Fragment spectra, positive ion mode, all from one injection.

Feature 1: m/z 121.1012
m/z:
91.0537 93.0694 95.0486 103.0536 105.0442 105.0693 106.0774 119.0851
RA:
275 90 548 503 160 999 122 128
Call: Composition C9H13+; not identified further. Eluted at 12.6 min.

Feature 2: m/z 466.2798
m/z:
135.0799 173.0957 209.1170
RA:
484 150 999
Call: Assigned ions: 209.1170 C12H17O3+, 173.0957 C12H13O+, 135.0799 C9H11O+. Likely formula C25H36O7 ([M+NH4]+, ion C25H40NO7+). Class: Benzene and substituted derivatives. Eluted at 12.7 min.

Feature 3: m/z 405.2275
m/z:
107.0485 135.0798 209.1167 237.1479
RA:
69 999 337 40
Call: Likely formula C23H32O6 ([M+H]+, ion C23H33O6+). Class: Benzene and substituted derivatives. Eluted at 12.7 min.
Candidates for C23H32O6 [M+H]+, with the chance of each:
- CCOCC(O)COc1ccc(C(C)(C)c2ccc(OCC(O)CO)cc2)cc1 (0.48)
- COCC(COc1ccc(C(C)(C)c2ccc(OCC(O)CO)cc2)cc1)OC (in silico) (0.03)
- other (0.49)

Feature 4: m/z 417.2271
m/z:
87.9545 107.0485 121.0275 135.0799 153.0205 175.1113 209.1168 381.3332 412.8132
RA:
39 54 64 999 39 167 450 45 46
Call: Composition C24H33O6+; not identified further. Eluted at 12.7 min.

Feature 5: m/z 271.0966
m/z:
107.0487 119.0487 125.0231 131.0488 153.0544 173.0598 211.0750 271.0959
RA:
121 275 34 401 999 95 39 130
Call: Peaks explained: 173.0598 C11H9O2+, 153.0544 C8H9O3+, 131.0488 C9H7O+, 119.0487 C8H7O+, 107.0487 C7H7O+. Likely formula C16H14O4 ([M+H]+, ion C16H15O4+). Class: Isoflavonoids. Eluted at 12.8 min.

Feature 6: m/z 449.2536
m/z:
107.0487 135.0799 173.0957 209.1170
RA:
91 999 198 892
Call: Main product ions: 209.1170 C12H17O3+, 173.0957 C12H13O+, 135.0799 C9H11O+, 107.0487 C7H7O+. Likely formula C25H36O7 ([M+H]+, ion C25H37O7+). Class: Benzene and substituted derivatives. Eluted at 12.8 min.
Candidates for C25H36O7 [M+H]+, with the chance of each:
- CC(C)(c1ccc(OCC(O)CO)cc1)c1ccc(OCC(O)COCCCCO)cc1 (in silico) (0.11)
- other (0.89)

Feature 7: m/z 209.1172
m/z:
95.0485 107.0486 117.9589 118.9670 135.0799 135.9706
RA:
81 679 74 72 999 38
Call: Peaks explained: 135.0799 C9H11O+, 107.0486 C7H7O+. Composition C12H17O3+; not identified further. Eluted at 12.8 min.

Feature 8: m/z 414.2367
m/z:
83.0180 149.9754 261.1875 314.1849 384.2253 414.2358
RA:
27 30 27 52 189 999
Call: Likely formula C21H33N3O4 ([M+Na]+, ion C21H33N3NaO4+). This ion alone may not settle the call. Eluted at 12.8 min.

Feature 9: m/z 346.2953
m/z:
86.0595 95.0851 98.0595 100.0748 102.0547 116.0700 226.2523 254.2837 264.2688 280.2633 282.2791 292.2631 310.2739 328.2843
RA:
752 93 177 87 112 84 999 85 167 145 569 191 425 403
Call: Likely formula C19H39NO4 ([M+H]+, ion C19H40NO4+). Eluted at 12.9 min.
Candidates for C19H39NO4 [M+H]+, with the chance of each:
- CCCCCCCCCCCCCC(O)C1NC(CO)C(O)C1O (0.41)
- 2-(hydroxymethyl)-1-tridecylpiperidine-3,4,5-triol, CCCCCCCCCCCCCN1CC(O)C(O)C(O)C1CO (0.05)
- batzellaside C, CCCCCCCCCCCC(O)CC1CC(O)C(O)C(CO)N1 (0.04)
- CCCCCCCCCCCCC(O)C1C(O)C(O)C(CO)N1C (in silico) (0.03)
- other (0.47)

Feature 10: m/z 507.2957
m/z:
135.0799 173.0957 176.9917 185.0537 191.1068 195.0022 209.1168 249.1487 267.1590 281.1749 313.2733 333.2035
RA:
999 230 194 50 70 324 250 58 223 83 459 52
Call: No annotation. Eluted at 13.3 min.

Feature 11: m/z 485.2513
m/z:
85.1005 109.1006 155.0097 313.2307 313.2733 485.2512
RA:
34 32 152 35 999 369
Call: Assigned ions: 313.2733 C19H37O3+, 155.0097 C3H8O5P+. Tentative composition C21H42O10P+. Eluted at 13.4 min.

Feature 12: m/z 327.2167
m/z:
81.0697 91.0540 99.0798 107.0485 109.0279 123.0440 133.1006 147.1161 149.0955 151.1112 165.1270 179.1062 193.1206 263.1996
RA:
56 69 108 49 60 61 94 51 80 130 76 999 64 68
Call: Composition C18H31O5+; not identified further. Eluted at 13.7 min.

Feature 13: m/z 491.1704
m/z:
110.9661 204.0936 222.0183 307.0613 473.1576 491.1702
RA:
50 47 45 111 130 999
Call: Formula only (level 4): C22H33FN4OS2, [M+K]+. Eluted at 13.8 min.

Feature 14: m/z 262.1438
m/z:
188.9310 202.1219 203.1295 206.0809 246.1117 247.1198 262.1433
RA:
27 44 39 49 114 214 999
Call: Likely formula C15H19NO3 ([M+H]+, ion C15H20NO3+). Class: Benzoxazoles. Eluted at 13.8 min.

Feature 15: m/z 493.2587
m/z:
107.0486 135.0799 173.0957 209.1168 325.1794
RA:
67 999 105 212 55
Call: Composition C30H37O6+; not identified further. Class: Benzene and substituted derivatives. Eluted at 13.9 min.

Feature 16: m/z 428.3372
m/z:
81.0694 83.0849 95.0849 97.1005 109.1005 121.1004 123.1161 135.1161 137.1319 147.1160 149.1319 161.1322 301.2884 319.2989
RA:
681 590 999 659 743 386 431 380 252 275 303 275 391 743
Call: Fragment formulas: 319.2989 C22H39O+, 109.1005 C8H13+, 97.1005 C7H13+, 95.0849 C7H11+, 83.0849 C6H11+, 81.0694 C6H9+. Composition C24H46NO5+; not identified further. Eluted at 13.9 min.

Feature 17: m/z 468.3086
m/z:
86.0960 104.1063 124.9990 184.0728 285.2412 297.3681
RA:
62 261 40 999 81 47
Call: Assigned ions: 285.2412 C17H33O3+, 184.0728 C5H15NO4P+, 104.1063 C5H14NO+. Lipid: LPC 14:0 (C22H46NO7P, [M+H]+). The spectrum gives chain length, not branching or attachment site. Eluted at 14.2 min.

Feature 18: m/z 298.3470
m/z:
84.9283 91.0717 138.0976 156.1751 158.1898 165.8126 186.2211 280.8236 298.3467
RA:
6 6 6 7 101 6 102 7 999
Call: Composition C20H44N+; not identified further. Class: Organonitrogen compounds. Eluted at 14.4 min.

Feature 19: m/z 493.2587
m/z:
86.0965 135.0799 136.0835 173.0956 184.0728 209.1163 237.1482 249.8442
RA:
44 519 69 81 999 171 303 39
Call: No annotation. Eluted at 14.4 min.

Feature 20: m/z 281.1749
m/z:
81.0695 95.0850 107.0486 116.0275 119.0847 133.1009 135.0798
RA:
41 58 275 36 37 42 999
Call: Composition C16H25O4+; not identified further. Eluted at 14.6 min.

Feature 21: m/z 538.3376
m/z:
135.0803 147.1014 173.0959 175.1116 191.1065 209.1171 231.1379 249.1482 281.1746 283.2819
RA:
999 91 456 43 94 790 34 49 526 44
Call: Likely formula C29H44O8 ([M+NH4]+, ion C29H48NO8+). Class: Benzene and substituted derivatives. Eluted at 14.6 min.
Candidates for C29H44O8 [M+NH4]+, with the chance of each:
- COCC(C)OCC(O)COc1ccc(C(C)(C)c2ccc(OCC(O)COC(C)COC)cc2)cc1 (in silico) (0.19)
- other (0.81)

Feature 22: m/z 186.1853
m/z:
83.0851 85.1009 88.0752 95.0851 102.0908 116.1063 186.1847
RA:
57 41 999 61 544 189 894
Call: Likely formula C11H23NO ([M+H]+, ion C11H24NO+). Eluted at 14.7 min.
Candidates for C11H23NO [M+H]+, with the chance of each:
- undecanamide, CCCCCCCCCCC(N)=O (0.49)
- other (0.51)

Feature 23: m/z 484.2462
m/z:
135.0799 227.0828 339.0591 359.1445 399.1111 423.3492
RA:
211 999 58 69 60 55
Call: Likely formula C25H35ClO6 ([M+NH4]+, ion C25H39ClNO6+). Class: Benzene and substituted derivatives. Eluted at 14.7 min.
Candidates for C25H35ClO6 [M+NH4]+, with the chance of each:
- CC(C)(c1ccc(OCC(O)CCl)cc1)c1ccc(OCC(O)COCCCCO)cc1 (0.19)
- CCOCCOCC(O)COc1ccc(C(C)(C)c2ccc(OCC(O)CCl)cc2)cc1 (in silico) (0.04)
- other (0.77)

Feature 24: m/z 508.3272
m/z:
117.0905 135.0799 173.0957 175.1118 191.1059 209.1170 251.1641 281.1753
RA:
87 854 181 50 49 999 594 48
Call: Fragments: 251.1641 C15H23O3+, 209.1170 C12H17O3+, 173.0957 C12H13O+, 135.0799 C9H11O+. Likely formula C28H42O7 ([M+NH4]+, ion C28H46NO7+). Class: Benzene and substituted derivatives. Eluted at 15.1 min.
Candidates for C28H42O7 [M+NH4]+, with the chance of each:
- COCC(C)OCC(O)COc1ccc(C(C)(C)c2ccc(OCC(O)COC(C)C)cc2)cc1 (in silico) (0.16)
- other (0.84)

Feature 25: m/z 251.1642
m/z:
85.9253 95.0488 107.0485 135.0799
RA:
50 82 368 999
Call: Composition C15H23O3+; not identified further. Possibly formed in the source. Eluted at 15.1 min.

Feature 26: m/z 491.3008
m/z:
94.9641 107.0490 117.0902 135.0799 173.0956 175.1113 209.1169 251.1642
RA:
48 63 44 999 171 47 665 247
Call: Composition C28H43O7+; not identified further. Class: Benzene and substituted derivatives. Eluted at 15.1 min.

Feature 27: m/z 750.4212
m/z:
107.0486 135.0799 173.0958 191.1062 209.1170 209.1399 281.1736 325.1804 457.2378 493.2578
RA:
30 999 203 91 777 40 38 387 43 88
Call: Composition C43H60NO10+; not identified further. Class: Benzene and substituted derivatives. Eluted at 15.1 min.

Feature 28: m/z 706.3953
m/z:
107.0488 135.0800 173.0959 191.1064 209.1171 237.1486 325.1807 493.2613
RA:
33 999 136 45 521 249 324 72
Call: No confident match or formula. Eluted at 15.2 min.

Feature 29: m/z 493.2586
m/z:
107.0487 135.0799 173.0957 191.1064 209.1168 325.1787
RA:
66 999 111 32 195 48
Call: Composition C30H37O6+; not identified further. Class: Benzene and substituted derivatives. Eluted at 15.4 min.

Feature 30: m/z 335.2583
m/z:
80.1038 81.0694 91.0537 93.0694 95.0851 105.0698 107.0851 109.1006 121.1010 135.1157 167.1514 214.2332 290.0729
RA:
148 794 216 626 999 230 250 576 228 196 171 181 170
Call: Composition C21H35O3+; not identified further. Eluted at 15.4 min.

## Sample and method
Sample origin: Sorghum bicolor
MS platform: Orbitrap Fusion
Study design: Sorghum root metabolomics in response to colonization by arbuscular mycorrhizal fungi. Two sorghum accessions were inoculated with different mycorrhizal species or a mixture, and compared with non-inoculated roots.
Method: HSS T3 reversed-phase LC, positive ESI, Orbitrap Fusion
Strain: accession PI29
Material: root
Data set: Sorghum Root Metabolomics
Keywords: Sorghum, root, plant
MassIVE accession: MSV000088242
